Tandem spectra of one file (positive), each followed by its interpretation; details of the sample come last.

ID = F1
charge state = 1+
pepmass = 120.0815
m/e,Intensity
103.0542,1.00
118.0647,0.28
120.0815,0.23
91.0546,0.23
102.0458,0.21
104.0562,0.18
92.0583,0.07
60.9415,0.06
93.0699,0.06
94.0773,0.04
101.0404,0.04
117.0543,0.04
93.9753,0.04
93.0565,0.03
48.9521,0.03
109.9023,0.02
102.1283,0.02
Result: The ion is C8H10N+. Confidence 1.00. RT = 0.5 min.
Fragment ions: 91.0546 = C7H7+ loss of CH3N | 93.0699 = C7H9+ loss of HCN | 102.0458 = C8H6+• | 103.0542 = C8H7+ loss of NH3

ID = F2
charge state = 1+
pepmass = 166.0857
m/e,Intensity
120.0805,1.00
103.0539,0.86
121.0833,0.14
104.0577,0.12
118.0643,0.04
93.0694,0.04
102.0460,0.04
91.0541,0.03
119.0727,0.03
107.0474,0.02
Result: Neutral formula C9H11NO2 ([M+H]+); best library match Phenylalanine, SMILES NC(Cc1ccccc1)C(=O)O. Class: Carboxylic acids and derivatives. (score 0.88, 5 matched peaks). RT = 0.6 min.
Fragment ions: 91.0541 = C7H7+ benzyl/tropylium | 93.0694 = C7H9+ loss of C2H3NO2 | 103.0539 = C8H7+ loss of CH5NO2 | 118.0643 = C8H8N+ loss of CH4O2

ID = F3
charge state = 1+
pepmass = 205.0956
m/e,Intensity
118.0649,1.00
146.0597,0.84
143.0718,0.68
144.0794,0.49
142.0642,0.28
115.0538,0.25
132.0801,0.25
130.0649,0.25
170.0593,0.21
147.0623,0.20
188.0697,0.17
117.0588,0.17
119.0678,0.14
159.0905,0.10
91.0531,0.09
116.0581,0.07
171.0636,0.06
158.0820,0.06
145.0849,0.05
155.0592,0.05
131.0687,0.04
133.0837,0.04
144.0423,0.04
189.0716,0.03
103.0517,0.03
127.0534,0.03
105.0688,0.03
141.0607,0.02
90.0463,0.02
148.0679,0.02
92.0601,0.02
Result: [M+H]+ of Tryptophan (C11H12N2O2); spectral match. NC(Cc1c[nH]c2ccccc12)C(=O)O. (Organoheterocyclic compounds > Indoles and derivatives). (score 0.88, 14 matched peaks). RT = 0.7 min.
Fragment ions: 91.0531 = C7H7+ | 115.0538 = C9H7+ loss of C2H6N2O2 | 118.0649 = C8H8N+ loss of C3H5NO2 | 127.0534 = C10H7+ loss of CH6N2O2 | 130.0649 = C9H8N+ indolylmethyl (quinolinium) | 132.0801 = C9H10N+ loss of C2H3NO2 | 142.0642 = C10H8N+ loss of CH5NO2 | 143.0718 = C10H9N+• | 144.0794 = C10H10N+ loss of CH3NO2 | 146.0597 = C9H8NO+ loss of C2H5NO | 159.0905 = C10H11N2+ tryptophan immonium | 170.0593 = C11H8NO+ loss of H2O + NH3 | 188.0697 = C11H10NO2+ loss of NH3

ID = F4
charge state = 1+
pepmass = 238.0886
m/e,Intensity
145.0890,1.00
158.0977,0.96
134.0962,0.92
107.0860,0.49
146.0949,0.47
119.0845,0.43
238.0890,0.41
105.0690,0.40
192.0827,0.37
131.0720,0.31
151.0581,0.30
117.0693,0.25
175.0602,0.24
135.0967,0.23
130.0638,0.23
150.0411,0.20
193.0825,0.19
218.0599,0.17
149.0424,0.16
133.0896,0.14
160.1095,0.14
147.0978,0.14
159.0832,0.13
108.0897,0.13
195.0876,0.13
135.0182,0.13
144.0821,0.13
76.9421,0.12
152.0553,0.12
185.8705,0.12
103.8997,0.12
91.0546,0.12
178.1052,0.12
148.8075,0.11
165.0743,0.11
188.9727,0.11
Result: C12H16NO2S+; most likely C12H15NO2S as [M+H]+. No structure assigned. Likely class: Carboxylic acids and derivatives. Confidence 0.94. RT = 4.1 min.
Fragment ions: 91.0546 = C7H7+ | 105.0690 = C8H9+ | 107.0860 = C8H11+ | 117.0693 = C9H9+ | 119.0845 = C9H11+ | 130.0638 = C9H8N+ | 131.0720 = C9H9N+• | 134.0962 = C9H12N+ | 145.0890 = C10H11N+• | 149.0424 = C9H9S+ loss of C3H7NO2 | 151.0581 = C9H11S+ loss of C3H5NO2 | 192.0827 = C11H14NS+ loss of CH2O2 | 238.0890 = precursor
Chance of each structure for C12H15NO2S [M+H]+: 2-(3,4-dimethylphenyl)-1,3-thiazolidine-4-carboxylic acid, Cc1ccc(C2NC(C(=O)O)CS2)cc1C 0.16 | 2-(3,5-dimethylphenyl)-1,3-thiazolidine-4-carboxylic acid, Cc1cc(C)cc(C2NC(C(=O)O)CS2)c1 0.16 | something else 0.68

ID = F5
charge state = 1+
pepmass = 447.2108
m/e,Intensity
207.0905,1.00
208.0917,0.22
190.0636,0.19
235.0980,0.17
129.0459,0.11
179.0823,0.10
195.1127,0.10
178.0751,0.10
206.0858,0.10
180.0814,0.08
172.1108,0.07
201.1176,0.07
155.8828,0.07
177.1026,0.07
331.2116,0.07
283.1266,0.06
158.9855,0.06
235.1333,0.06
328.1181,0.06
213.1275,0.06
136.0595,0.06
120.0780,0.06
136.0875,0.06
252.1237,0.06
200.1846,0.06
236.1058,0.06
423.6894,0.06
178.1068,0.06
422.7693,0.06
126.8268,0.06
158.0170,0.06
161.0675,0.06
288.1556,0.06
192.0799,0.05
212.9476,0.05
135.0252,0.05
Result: C24H26N6O3, seen as [M+H]+; assigned to Olmesartan, CCCc1nc(C(C)(C)O)c(C(=O)O)n1Cc1ccc(-c2ccccc2-c2nn[nH]n2)cc1. Likely class: Benzene and substituted derivatives. Confidence 1.00. RT = 4.7 min.
Fragment ions: 136.0875 = C7H10N3+ | 161.0675 = C4H9N4O3+ | 172.1108 = C12H14N+ | 177.1026 = C10H13N2O+ | 179.0823 = C9H11N2O2+ | 180.0814 = C13H10N+ | 190.0636 = C14H8N+ | 192.0799 = C14H10N+ | 195.1127 = C10H15N2O2+ | 207.0905 = C14H11N2+ | 213.1275 = C15H17O+ | 235.0980 = C14H11N4+ | 235.1333 = C14H19O3+ | 236.1058 = C16H14NO+ | 252.1237 = C14H14N5+ | 328.1181 = C19H14N5O+
Chance of each structure for C24H26N6O3 [M+H]+: Olmesartan, CCCc1nc(C(C)(C)O)c(C(=O)O)n1Cc1ccc(-c2ccccc2-c2nn[nH]n2)cc1 1.00 | something else 0.00

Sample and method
Source: Homo sapiens
Instrument: maXis
Method: aqueous extract, maXis
Material: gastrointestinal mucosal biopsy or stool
Project: Human dataset
